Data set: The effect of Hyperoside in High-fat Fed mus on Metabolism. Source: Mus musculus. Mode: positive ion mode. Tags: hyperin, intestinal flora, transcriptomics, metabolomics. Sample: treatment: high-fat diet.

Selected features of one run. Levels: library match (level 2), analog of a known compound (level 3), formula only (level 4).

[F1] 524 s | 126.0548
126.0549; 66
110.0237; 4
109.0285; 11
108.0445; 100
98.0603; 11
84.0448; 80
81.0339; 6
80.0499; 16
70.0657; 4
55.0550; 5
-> Ion formula C6H8NO2+; adduct and structure open.
Annotated peaks: 55.0550 C4H7+ | 70.0657 C4H8N+ | 80.0499 C5H6N+ | 81.0339 C5H5O+ | 84.0448 C4H6NO+ | 98.0603 C5H8NO+ | 108.0445 C6H6NO+ | 109.0285 C6H5O2+ | 110.0237 C5H4NO2+ | 126.0549 C6H8NO2+ precursor

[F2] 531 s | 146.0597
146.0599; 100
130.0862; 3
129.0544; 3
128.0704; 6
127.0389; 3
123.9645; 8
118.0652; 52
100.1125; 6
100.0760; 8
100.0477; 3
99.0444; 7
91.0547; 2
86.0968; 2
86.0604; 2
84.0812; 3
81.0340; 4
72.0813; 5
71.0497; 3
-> Ion formula C9H8NO+; adduct and structure open.
Annotated peaks: 81.0340 C5H5O+ | 91.0547 C7H7+ | 118.0652 C8H8N+ | 146.0599 C9H8NO+ precursor

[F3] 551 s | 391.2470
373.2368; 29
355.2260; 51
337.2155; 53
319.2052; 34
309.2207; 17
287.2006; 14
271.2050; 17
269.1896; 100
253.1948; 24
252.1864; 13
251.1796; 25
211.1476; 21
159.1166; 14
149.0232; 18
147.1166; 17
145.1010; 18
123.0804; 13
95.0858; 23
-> Ion formula C23H35O5+; adduct and structure open.
Annotated peaks: 95.0858 C7H11+ | 123.0804 C8H11O+ | 145.1010 C11H13+ | 147.1166 C11H15+ | 149.0232 C8H5O3+ | 159.1166 C12H15+ | 211.1476 C16H19+ | 252.1864 C19H24+• | 253.1948 C19H25+ | 269.1896 C19H25O+ | 271.2050 C19H27O+ | 287.2006 C19H27O2+ | 309.2207 C22H29O+ | 319.2052 C23H27O+ | 337.2155 C23H29O2+ | 355.2260 C23H31O3+ | 373.2368 C23H33O4+

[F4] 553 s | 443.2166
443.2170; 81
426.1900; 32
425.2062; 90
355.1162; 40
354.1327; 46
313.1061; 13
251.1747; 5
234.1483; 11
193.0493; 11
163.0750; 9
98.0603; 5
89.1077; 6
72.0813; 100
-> Ion formula C24H31N2O6+; adduct and structure open.
Annotated peaks: 72.0813 C4H10N+ | 89.1077 C4H13N2+ | 98.0603 C5H8NO+ | 163.0750 C10H11O2+ | 193.0493 C10H9O4+ | 234.1483 C14H20NO2+ | 251.1747 C14H23N2O2+ | 313.1061 C18H17O5+ | 354.1327 C20H20NO5+ | 355.1162 C20H19O6+ | 425.2062 C24H29N2O5+ | 426.1900 C24H28NO6+ | 443.2170 C24H31N2O6+ precursor

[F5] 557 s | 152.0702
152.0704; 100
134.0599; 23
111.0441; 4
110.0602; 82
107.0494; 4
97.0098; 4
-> Ion formula C8H10NO2+; adduct and structure open.
Annotated peaks: 107.0494 C7H7O+ | 110.0602 C6H8NO+ | 111.0441 C6H7O2+ | 134.0599 C8H8NO+ | 152.0704 C8H10NO2+ precursor

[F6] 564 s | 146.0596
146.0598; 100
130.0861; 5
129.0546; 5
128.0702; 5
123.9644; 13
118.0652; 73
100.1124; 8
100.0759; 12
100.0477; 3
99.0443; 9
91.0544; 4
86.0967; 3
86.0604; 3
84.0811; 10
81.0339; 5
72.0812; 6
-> Ion formula C9H8NO+; adduct and structure open. Likely class: Indoles and derivatives.
Annotated peaks: 81.0339 C5H5O+ | 91.0544 C7H7+ | 118.0652 C8H8N+ | 146.0598 C9H8NO+ precursor

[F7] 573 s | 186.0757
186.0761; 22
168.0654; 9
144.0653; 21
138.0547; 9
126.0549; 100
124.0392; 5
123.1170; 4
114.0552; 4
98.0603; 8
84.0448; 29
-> Ion formula C8H12NO4+; adduct and structure open.
Annotated peaks: 84.0448 C4H6NO+ | 98.0603 C5H8NO+ | 114.0552 C5H8NO2+ | 124.0392 C6H6NO2+ | 126.0549 C6H8NO2+ | 138.0547 C7H8NO2+ | 144.0653 C6H10NO3+ | 168.0654 C8H10NO3+ | 186.0761 C8H12NO4+ precursor

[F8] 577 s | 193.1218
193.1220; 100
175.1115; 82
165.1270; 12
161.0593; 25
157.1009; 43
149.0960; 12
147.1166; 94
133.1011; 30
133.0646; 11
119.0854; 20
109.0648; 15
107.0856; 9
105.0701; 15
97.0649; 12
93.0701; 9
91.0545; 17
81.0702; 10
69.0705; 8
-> Ion formula C12H17O2+; adduct and structure open.
Annotated peaks: 69.0705 C5H9+ | 81.0702 C6H9+ | 91.0545 C7H7+ | 93.0701 C7H9+ | 97.0649 C6H9O+ | 105.0701 C8H9+ | 107.0856 C8H11+ | 109.0648 C7H9O+ | 119.0854 C9H11+ | 133.0646 C9H9O+ | 133.1011 C10H13+ | 147.1166 C11H15+ | 149.0960 C10H13O+ | 157.1009 C12H13+ | 165.1270 C11H17O+ | 175.1115 C12H15O+ | 193.1220 C12H17O2+ precursor

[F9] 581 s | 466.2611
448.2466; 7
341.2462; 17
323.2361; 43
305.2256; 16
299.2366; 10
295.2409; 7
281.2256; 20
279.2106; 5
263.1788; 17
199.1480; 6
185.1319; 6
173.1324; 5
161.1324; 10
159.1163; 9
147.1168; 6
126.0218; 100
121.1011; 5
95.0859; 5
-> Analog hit: taurohyocholic acid | CC(CCC(=O)NCCS(=O)(=O)O)C1CCC2C3C(O)C(O)C4CC(O)CCC4(C)C3CCC12C | [M+H-2H2O]+ | delta -14.0157 | -CH2. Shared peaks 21, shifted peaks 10. Ion formula C25H40NO5S+. The scaffold is a hypothesis.
Annotated peaks: 95.0859 C7H11+ | 121.1011 C9H13+ | 126.0218 C2H8NO3S+ | 147.1168 C11H15+ | 159.1163 C12H15+ | 161.1324 C12H17+ | 173.1324 C13H17+ | 185.1319 C14H17+ | 199.1480 C15H19+ | 295.2409 C22H31+ | 305.2256 C23H29+ | 323.2361 C23H31O+ | 341.2462 C23H33O2+

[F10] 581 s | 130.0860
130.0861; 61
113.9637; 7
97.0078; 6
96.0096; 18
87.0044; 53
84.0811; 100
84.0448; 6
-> Likely formula C6H11NO2 ([M+H]+, ion C6H12NO2+). Likely class: Carboxylic acids and derivatives.
Possible structures for C6H11NO2 [M+H]+ (probability): Pipecolic acid, O=C(O)C1CCCCN1 0.29 | not listed 0.71
Annotated peaks: 84.0448 C4H6NO+ | 84.0811 C5H10N+ | 130.0861 C6H12NO2+ precursor

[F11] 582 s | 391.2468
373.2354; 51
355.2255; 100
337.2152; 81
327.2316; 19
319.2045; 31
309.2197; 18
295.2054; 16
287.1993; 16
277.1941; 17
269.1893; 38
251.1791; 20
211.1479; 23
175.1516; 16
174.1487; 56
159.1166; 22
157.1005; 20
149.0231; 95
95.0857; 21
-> Ion formula C23H35O5+; adduct and structure open.
Annotated peaks: 95.0857 C7H11+ | 149.0231 C8H5O3+ | 157.1005 C12H13+ | 159.1166 C12H15+ | 211.1479 C16H19+ | 269.1893 C19H25O+ | 277.1941 C21H25+ | 295.2054 C21H27O+ | 319.2045 C23H27O+ | 327.2316 C22H31O2+ | 337.2152 C23H29O2+ | 355.2255 C23H31O3+

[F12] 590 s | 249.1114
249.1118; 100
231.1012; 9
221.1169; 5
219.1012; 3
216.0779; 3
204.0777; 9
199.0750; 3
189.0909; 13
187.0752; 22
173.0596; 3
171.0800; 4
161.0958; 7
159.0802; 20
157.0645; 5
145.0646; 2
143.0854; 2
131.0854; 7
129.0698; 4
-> Ion formula C14H17O4+; adduct and structure open.
Annotated peaks: 129.0698 C10H9+ | 131.0854 C10H11+ | 143.0854 C11H11+ | 145.0646 C10H9O+ | 157.0645 C11H9O+ | 159.0802 C11H11O+ | 161.0958 C11H13O+ | 171.0800 C12H11O+ | 173.0596 C11H9O2+ | 187.0752 C12H11O2+ | 189.0909 C12H13O2+ | 199.0750 C13H11O2+ | 204.0777 C12H12O3+• | 216.0779 C13H12O3+• | 219.1012 C13H15O3+ | 221.1169 C13H17O3+ | 231.1012 C14H15O3+ | 249.1118 C14H17O4+ precursor

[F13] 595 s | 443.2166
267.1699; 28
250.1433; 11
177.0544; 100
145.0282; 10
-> Ion formula C24H31N2O6+; adduct and structure open. Likely class: Cinnamic acids and derivatives.
Annotated peaks: 145.0282 C9H5O2+ | 177.0544 C10H9O3+ | 250.1433 C14H20NO3+ | 267.1699 C14H23N2O3+

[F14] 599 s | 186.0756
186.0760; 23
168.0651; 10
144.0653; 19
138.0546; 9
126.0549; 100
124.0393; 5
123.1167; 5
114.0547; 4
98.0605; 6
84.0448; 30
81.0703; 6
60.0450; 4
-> Ion formula C8H12NO4+; adduct and structure open.
Possible structures (probability): CC(=O)NC1C2OCC(O2)C(O)C1O as [M+H-H2O]+ 0.06 | N-acetylglucosamine, CC(=O)NC1C(O)OC(CO)C(O)C1O as [M+H-2H2O]+ 0.05 | CC(=O)NC1=CC(O)C(CO)OC1O as [M+H-H2O]+ 0.03 | not listed 0.86
Annotated peaks: 60.0450 C2H6NO+ | 81.0703 C6H9+ | 84.0448 C4H6NO+ | 98.0605 C5H8NO+ | 114.0547 C5H8NO2+ | 124.0393 C6H6NO2+ | 126.0549 C6H8NO2+ | 138.0546 C7H8NO2+ | 144.0653 C6H10NO3+ | 168.0651 C8H10NO3+ | 186.0760 C8H12NO4+ precursor

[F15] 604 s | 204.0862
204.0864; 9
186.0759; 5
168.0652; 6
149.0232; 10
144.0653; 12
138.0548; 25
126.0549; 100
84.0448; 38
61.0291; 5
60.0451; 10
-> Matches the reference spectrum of N-acetylglucosamine. Formula C8H15NO6, ion [M+H-H2O]+, structure CC(=O)NC1C(O)OC(CO)C(O)C1O. Class: Organic oxygen compounds > Organooxygen compounds.
Annotated peaks: 60.0451 C2H6NO+ | 61.0291 C2H5O2+ | 84.0448 C4H6NO+ | 126.0549 C6H8NO2+ | 138.0548 C7H8NO2+ | 144.0653 C6H10NO3+ | 168.0652 C8H10NO3+ | 186.0759 C8H12NO4+ | 204.0864 C8H14NO5+ precursor

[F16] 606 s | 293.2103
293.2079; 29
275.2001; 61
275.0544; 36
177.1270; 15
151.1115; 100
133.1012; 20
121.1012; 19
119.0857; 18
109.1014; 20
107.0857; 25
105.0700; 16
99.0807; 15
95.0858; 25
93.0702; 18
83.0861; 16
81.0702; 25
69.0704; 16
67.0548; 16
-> Ion formula C18H29O3+; adduct and structure open. Likely class: Fatty Acyls.
Annotated peaks: 67.0548 C5H7+ | 69.0704 C5H9+ | 81.0702 C6H9+ | 83.0861 C6H11+ | 93.0702 C7H9+ | 95.0858 C7H11+ | 99.0807 C6H11O+ | 105.0700 C8H9+ | 107.0857 C8H11+ | 109.1014 C8H13+ | 119.0857 C9H11+ | 121.1012 C9H13+ | 133.1012 C10H13+ | 151.1115 C10H15O+ | 177.1270 C12H17O+ | 275.2001 C18H27O2+ | 293.2079 C18H29O3+ precursor

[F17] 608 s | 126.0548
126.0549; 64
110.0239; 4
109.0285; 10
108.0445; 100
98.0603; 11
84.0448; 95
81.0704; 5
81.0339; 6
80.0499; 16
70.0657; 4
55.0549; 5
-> Ion formula C6H8NO2+; adduct and structure open. Possibly formed in the source. Co-elutes with F15, which gives this ion as a fragment: possibly formed in the source.
Annotated peaks: 55.0549 C4H7+ | 70.0657 C4H8N+ | 80.0499 C5H6N+ | 81.0339 C5H5O+ | 84.0448 C4H6NO+ | 98.0603 C5H8NO+ | 108.0445 C6H6NO+ | 109.0285 C6H5O2+ | 110.0239 C5H4NO2+ | 126.0549 C6H8NO2+ precursor

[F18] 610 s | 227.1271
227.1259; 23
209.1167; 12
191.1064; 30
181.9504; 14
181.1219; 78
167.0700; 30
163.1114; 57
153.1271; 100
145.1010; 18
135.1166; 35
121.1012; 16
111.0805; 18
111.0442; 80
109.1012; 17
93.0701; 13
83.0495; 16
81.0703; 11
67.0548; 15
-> Ion formula C12H19O4+; adduct and structure open.
Annotated peaks: 67.0548 C5H7+ | 81.0703 C6H9+ | 83.0495 C5H7O+ | 93.0701 C7H9+ | 109.1012 C8H13+ | 111.0442 C6H7O2+ | 111.0805 C7H11O+ | 121.1012 C9H13+ | 135.1166 C10H15+ | 145.1010 C11H13+ | 153.1271 C10H17O+ | 163.1114 C11H15O+ | 167.0700 C9H11O3+ | 181.1219 C11H17O2+ | 191.1064 C12H15O2+ | 209.1167 C12H17O3+ | 227.1259 C12H19O4+ precursor

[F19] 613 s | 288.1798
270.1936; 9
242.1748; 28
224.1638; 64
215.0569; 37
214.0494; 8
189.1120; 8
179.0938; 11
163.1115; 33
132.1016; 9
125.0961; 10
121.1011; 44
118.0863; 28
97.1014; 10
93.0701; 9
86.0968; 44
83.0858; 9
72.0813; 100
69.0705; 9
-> Likely formula C14H25NO5 ([M+H]+, ion C14H26NO5+). Likely class: Carboxylic acids and derivatives.
Possible structures for C14H25NO5 [M+H]+ (probability): CC(C)C(NC(=O)CCCCCCCC(=O)O)C(=O)O (in silico) 0.20 | CC(CCCC(=O)CO)CC(=O)NC(C(=O)O)C(C)C 0.04 | not listed 0.76
Annotated peaks: 69.0705 C5H9+ | 72.0813 C4H10N+ | 83.0858 C6H11+ | 86.0968 C5H12N+ | 93.0701 C7H9+ | 97.1014 C7H13+ | 118.0863 C5H12NO2+ | 121.1011 C9H13+ | 125.0961 C8H13O+ | 132.1016 C6H14NO2+ | 163.1115 C11H15O+ | 189.1120 C9H17O4+ | 224.1638 C13H22NO2+ | 242.1748 C13H24NO3+

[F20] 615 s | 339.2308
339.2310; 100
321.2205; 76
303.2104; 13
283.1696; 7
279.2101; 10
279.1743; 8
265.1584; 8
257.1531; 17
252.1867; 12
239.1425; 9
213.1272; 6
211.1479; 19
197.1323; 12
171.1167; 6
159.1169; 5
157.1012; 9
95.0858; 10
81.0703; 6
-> Ion formula C23H31O2+; adduct and structure open. Likely class: Steroids and steroid derivatives.
Annotated peaks: 81.0703 C6H9+ | 95.0858 C7H11+ | 157.1012 C12H13+ | 159.1169 C12H15+ | 171.1167 C13H15+ | 197.1323 C15H17+ | 211.1479 C16H19+ | 213.1272 C15H17O+ | 239.1425 C17H19O+ | 252.1867 C19H24+• | 257.1531 C17H21O2+ | 265.1584 C19H21O+ | 279.1743 C20H23O+ | 279.2101 C21H27+ | 283.1696 C19H23O2+ | 303.2104 C23H27+ | 321.2205 C23H29O+ | 339.2310 C23H31O2+ precursor

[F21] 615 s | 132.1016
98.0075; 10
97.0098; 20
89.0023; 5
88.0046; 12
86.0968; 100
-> Ion formula C6H14NO2+; adduct and structure open. Likely class: Carboxylic acids and derivatives. Possibly formed in the source.
Annotated peaks: 86.0968 C5H12N+

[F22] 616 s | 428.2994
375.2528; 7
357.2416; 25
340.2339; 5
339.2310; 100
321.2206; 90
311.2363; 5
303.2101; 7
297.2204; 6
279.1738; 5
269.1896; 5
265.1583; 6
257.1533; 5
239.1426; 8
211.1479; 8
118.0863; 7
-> Likely formula C23H38O6 ([M+NH4]+, ion C23H42NO6+). Likely class: Steroids and steroid derivatives.
Annotated peaks: 211.1479 C16H19+ | 297.2204 C21H29O+ | 311.2363 C22H31O+ | 339.2310 C23H31O2+ | 357.2416 C23H33O3+ | 375.2528 C23H35O4+

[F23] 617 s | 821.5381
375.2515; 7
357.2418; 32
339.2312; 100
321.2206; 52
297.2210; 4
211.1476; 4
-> Ion formula C46H77O12+; adduct and structure open. Likely class: Steroids and steroid derivatives.
Annotated peaks: 211.1476 C16H19+ | 297.2210 C21H29O+ | 321.2206 C23H29O+ | 339.2312 C23H31O2+ | 357.2418 C23H33O3+

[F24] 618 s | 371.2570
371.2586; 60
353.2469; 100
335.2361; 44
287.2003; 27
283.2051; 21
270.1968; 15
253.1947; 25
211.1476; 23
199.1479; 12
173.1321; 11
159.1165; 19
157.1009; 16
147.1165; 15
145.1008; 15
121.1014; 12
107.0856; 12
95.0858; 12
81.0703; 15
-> Ion formula C24H35O3+; adduct and structure open. Likely class: Steroids and steroid derivatives.
Annotated peaks: 81.0703 C6H9+ | 95.0858 C7H11+ | 107.0856 C8H11+ | 121.1014 C9H13+ | 145.1008 C11H13+ | 147.1165 C11H15+ | 157.1009 C12H13+ | 159.1165 C12H15+ | 173.1321 C13H17+ | 199.1479 C15H19+ | 211.1476 C16H19+ | 253.1947 C19H25+ | 270.1968 C19H26O+• | 283.2051 C20H27O+ | 287.2003 C19H27O2+ | 335.2361 C24H31O+ | 353.2469 C24H33O2+ | 371.2586 C24H35O3+ precursor

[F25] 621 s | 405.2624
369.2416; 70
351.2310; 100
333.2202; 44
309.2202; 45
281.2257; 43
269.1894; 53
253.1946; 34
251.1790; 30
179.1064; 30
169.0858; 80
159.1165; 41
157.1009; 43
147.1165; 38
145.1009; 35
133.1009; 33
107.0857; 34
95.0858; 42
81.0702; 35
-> Likely formula C24H36O5 ([M+H]+, ion C24H37O5+). Likely class: Steroids and steroid derivatives.
Possible structures for C24H36O5 [M+H]+ (probability): C=C1C(=CC=C2CCCC3(C)C2CCC3C(C)C(O)CC(=O)O)CC(O)CC1O 0.45 | not listed 0.55
Annotated peaks: 81.0702 C6H9+ | 95.0858 C7H11+ | 107.0857 C8H11+ | 133.1009 C10H13+ | 145.1009 C11H13+ | 147.1165 C11H15+ | 157.1009 C12H13+ | 159.1165 C12H15+ | 169.0858 C9H13O3+ | 179.1064 C11H15O2+ | 253.1946 C19H25+ | 269.1894 C19H25O+ | 281.2257 C21H29+ | 309.2202 C22H29O+ | 333.2202 C24H29O+ | 351.2310 C24H31O2+ | 369.2416 C24H33O3+

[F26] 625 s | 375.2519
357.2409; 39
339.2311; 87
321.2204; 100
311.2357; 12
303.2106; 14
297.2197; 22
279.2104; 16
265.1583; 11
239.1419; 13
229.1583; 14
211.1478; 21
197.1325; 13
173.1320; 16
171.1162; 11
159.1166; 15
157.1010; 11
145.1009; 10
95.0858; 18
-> Ion formula C23H35O4+; adduct and structure open. Likely class: Steroids and steroid derivatives.
Possible structures (probability): CC(CC(=O)O)C1CCC2C3C(=O)CC4CC(=O)CCC4(C)C3CCC12C as [M+H]+ 0.07 | Calcitroate, C=C1C(=CC=C2CCCC3(C)C2CCC3C(C)CC(=O)O)CC(O)CC1O as [M+H]+ 0.04 | CC(CC(=O)O)C1CCC2C3C(O)CC4CC(=O)CCC4(C)C3CC(O)C12C as [M+H-H2O]+ 0.04 | not listed 0.85
Annotated peaks: 95.0858 C7H11+ | 145.1009 C11H13+ | 157.1010 C12H13+ | 159.1166 C12H15+ | 171.1162 C13H15+ | 173.1320 C13H17+ | 197.1325 C15H17+ | 211.1478 C16H19+ | 229.1583 C16H21O+ | 279.2104 C21H27+ | 303.2106 C23H27+ | 321.2204 C23H29O+ | 339.2311 C23H31O2+

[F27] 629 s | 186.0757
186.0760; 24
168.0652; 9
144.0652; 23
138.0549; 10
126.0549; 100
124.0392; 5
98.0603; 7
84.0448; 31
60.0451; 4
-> Ion formula C8H12NO4+; adduct and structure open.
Annotated peaks: 60.0451 C2H6NO+ | 84.0448 C4H6NO+ | 98.0603 C5H8NO+ | 124.0392 C6H6NO2+ | 126.0549 C6H8NO2+ | 138.0549 C7H8NO2+ | 144.0652 C6H10NO3+ | 168.0652 C8H10NO3+ | 186.0760 C8H12NO4+ precursor

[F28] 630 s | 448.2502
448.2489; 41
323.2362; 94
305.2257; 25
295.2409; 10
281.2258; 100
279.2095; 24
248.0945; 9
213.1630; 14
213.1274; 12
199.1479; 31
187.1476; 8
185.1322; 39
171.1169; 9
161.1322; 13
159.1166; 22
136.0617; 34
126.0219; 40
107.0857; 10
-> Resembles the [M+H-2H2O]+ spectrum of a known compound (CC(CC(=O)NCCS(=O)(=O)O)C1CCC2C3C(O)CC4CC(O)CCC4(C)C3CCC12C, m/z 450.2673); the precursor differs by -H2. (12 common, 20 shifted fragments) That gives C25H38NO4S+. The scaffold is a hypothesis.
Annotated peaks: 107.0857 C8H11+ | 126.0219 C2H8NO3S+ | 159.1166 C12H15+ | 161.1322 C12H17+ | 171.1169 C13H15+ | 185.1322 C14H17+ | 187.1476 C14H19+ | 199.1479 C15H19+ | 213.1274 C15H17O+ | 213.1630 C16H21+ | 248.0945 C10H18NO4S+ | 281.2258 C21H29+ | 305.2257 C23H29+ | 323.2362 C23H31O+ | 448.2489 C25H38NO4S+ precursor

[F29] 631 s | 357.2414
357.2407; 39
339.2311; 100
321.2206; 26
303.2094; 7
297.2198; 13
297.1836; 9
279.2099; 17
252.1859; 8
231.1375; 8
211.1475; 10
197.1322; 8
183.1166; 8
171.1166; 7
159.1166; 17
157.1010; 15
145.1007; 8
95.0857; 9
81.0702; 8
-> Level 3: related to the [M+H]+ ion of 9-acetyl-17-hydroxy-10,14-dimethyl-20-oxahexacyclo[11.9.0.0<2,10>.0<4,9>.0<14, 19>.0<19,21>]docosane, CC(=O)C12CCCCC1CC1C3CC4OC45CC(O)CCC5(C)C3CCC12C, with -C2H6 (-30.0470 Da). 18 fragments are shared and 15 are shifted. Likely C23H32O3, observed as [M+H]+. Treat the relationship as a lead only.
Annotated peaks: 81.0702 C6H9+ | 95.0857 C7H11+ | 145.1007 C11H13+ | 157.1010 C12H13+ | 159.1166 C12H15+ | 171.1166 C13H15+ | 183.1166 C14H15+ | 197.1322 C15H17+ | 211.1475 C16H19+ | 279.2099 C21H27+ | 321.2206 C23H29O+ | 339.2311 C23H31O2+ | 357.2407 C23H33O3+ precursor
